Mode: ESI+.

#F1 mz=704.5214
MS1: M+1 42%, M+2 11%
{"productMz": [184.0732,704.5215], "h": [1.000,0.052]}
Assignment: Likely formula C38H74NO8P ([M+H]+, ion C38H75NO8P+). Class: Glycerophospholipids. Confidence 1.00. Retention 403 s. Collision energy 22.5.

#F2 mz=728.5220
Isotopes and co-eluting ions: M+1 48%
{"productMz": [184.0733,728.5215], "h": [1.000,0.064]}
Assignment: Lipid PC 32:3 (C40H74NO8P, [M+H]+); chains and positions are not fixed. Confidence 0.97. Retention 414 s. Collision energy 22.5.

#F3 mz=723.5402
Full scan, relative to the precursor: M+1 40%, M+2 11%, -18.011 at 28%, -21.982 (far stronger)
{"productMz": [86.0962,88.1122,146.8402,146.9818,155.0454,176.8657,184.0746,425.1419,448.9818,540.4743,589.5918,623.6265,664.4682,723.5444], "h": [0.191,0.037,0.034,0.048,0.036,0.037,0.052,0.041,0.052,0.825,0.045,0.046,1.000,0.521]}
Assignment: Lipid SM 34:2;O2 (C39H77N2O6P, [M+Na]+); chains and positions are not fixed. Confidence 0.96. Retention 400 s. Collision energy 22.5.

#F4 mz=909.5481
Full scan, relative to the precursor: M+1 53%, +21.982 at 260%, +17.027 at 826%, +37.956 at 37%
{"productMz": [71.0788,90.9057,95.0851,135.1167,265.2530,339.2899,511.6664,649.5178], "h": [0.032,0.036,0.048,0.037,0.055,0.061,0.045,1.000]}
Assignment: Main product ions: 339.2899 C21H39O3+, 265.2530 C18H33O+, 95.0851 C7H11+. Likely formula C49H81O13P ([M+H]+, ion C49H82O13P+). Class: Glycerophospholipids. Confidence 0.91. Retention 404 s. Collision energy 22.5.

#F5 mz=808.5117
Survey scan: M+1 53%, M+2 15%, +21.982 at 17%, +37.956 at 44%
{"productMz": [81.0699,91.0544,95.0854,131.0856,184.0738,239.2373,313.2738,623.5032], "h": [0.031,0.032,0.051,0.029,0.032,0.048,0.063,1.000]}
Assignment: Assigned ions: 313.2738 C19H37O3+, 239.2373 C16H31O+, 95.0854 C7H11+. PS 38:6, C44H74NO10P, [M+H]+; phosphatidylserine by its class-specific fragments. Retention 406 s. Collision energy 22.5.

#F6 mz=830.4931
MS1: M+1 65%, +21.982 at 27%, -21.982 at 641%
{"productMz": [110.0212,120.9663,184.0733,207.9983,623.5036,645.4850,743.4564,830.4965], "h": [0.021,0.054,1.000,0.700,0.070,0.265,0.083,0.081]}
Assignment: Ion formula C44H74NNaO10P+; adduct and structure open. Class: Glycerophospholipids. Confidence 0.97. Retention 407 s. Collision energy 22.5.

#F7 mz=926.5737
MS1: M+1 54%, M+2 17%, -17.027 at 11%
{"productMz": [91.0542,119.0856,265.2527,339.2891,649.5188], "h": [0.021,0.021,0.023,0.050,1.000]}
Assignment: Lipid: PI 40:7 (C49H81O13P, [M+NH4]+). Retention 403 s. Collision energy 22.5.

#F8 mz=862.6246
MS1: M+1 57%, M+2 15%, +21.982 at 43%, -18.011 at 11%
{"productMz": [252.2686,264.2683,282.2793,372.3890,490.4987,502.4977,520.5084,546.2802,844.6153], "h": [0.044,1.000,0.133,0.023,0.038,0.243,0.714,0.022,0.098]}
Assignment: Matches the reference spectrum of Hex2Cer 18:1;O2/16:0: C46H87NO13, ion [M+H]+. (dihexosylceramide). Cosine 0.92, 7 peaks. Retention 402 s. Collision energy 22.5.

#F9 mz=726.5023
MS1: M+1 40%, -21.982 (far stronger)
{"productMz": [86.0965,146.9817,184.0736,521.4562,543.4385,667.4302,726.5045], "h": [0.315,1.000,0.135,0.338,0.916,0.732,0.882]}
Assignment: Peaks explained: 667.4302 C35H65NaO8P+, 146.9817 C2H5NaO4P+, 86.0965 C5H12N+. Lipid PC 30:1 (C38H74NO8P, [M+Na]+); chains and positions are not fixed. Confidence 0.96. Retention 405 s. Collision energy 22.5.

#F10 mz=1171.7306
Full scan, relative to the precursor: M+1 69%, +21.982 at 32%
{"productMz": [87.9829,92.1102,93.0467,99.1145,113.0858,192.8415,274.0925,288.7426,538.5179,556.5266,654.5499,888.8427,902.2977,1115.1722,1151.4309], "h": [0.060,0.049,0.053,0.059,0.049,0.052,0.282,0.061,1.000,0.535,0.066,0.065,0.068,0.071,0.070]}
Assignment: Not annotated. Retention 400 s. Collision energy 22.5.

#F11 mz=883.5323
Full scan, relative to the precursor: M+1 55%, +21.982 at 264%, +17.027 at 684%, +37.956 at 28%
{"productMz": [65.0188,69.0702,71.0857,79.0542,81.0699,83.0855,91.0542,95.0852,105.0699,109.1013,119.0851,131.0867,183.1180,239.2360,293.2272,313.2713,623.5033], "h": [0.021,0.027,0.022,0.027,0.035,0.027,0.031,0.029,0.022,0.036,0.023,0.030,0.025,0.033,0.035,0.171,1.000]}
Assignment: Lipid PI 38:6 (C47H79O13P, [M+H]+); chains and positions are not fixed. Confidence 0.94. Retention 399 s. Collision energy 22.5.

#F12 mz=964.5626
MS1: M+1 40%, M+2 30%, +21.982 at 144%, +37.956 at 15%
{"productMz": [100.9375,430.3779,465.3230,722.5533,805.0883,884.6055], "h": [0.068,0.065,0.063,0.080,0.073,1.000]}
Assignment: No annotation. Retention 405 s. Collision energy 22.5.

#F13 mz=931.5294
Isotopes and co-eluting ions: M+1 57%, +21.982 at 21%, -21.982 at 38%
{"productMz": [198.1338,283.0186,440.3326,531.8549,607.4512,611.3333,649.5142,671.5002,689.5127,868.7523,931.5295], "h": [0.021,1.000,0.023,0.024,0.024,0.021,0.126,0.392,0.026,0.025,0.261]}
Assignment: Likely formula C49H81O13P ([M+Na]+, ion C49H81NaO13P+). Class: Glycerophospholipids. Confidence 0.98. Retention 404 s. Collision energy 22.5.

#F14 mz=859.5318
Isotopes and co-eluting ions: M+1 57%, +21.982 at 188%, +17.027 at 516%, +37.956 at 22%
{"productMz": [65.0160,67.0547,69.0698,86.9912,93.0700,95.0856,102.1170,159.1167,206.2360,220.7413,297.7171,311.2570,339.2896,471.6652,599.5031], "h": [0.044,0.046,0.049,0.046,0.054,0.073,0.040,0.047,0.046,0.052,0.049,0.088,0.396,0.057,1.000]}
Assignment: Likely formula C45H79O13P ([M+H]+, ion C45H80O13P+). Class: Glycerophospholipids. Confidence 0.96. Retention 404 s. Collision energy 22.5.

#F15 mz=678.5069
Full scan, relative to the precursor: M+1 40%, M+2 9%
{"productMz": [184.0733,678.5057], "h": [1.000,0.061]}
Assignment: Likely formula C36H72NO8P ([M+H]+, ion C36H73NO8P+). Class: Glycerophospholipids. Confidence 1.00. Retention 401 s. Collision energy 22.5.

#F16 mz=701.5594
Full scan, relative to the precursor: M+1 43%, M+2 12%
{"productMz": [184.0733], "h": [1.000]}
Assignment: Lipid SM 34:2;O2 (C39H77N2O6P, [M+H]+); chains and positions are not fixed. Confidence 0.99. Retention 405 s. Collision energy 22.5.

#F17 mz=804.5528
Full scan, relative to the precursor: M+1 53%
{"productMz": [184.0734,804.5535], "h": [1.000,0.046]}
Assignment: Lipid PC 38:7 (C46H78NO8P, [M+H]+); chains and positions are not fixed. Confidence 1.00. Retention 407 s. Collision energy 22.5.

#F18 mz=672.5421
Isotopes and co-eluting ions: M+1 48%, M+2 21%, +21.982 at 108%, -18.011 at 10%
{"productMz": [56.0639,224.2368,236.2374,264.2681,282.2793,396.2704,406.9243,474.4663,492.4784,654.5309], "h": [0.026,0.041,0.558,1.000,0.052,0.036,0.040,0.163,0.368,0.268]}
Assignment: Fragment formulas: 654.5309 C38H72NO7+, 492.4784 C32H62NO2+, 264.2681 C18H34N+, 236.2374 C16H30N+. Lipid: HexCer 32:1;O2 (C38H73NO8, [M+H]+). Retention 415 s. Collision energy 22.5.

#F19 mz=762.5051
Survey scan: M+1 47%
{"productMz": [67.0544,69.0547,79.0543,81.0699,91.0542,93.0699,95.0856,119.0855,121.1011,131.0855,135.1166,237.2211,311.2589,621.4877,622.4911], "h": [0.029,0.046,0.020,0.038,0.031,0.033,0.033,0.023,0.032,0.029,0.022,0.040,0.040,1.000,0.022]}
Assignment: Fragment formulas: 311.2589 C19H35O3+, 237.2211 C16H29O+. [M+H]+ of PE 38:7, C43H72NO8P (rule-based lipid annotation). Retention 416 s. Collision energy 22.5.

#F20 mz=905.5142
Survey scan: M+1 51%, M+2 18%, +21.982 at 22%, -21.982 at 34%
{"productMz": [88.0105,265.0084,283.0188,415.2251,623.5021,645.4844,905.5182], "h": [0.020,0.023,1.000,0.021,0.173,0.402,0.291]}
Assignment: Lipid PI 38:6 (C47H79O13P, [M+Na]+); chains and positions are not fixed. Confidence 0.98. Retention 398 s. Collision energy 22.5.

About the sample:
Species: Homo sapiens
Mass spectrometer: Thermo Q Exactive Orbitrap
Sample: strain: HepG2; time: 24 h; treatment: untreated control; method: Reversed phase; Acquity CSH C18 (100 x 2.1mm, 1.7um); material: HepG2 cells; variable: Control
Title: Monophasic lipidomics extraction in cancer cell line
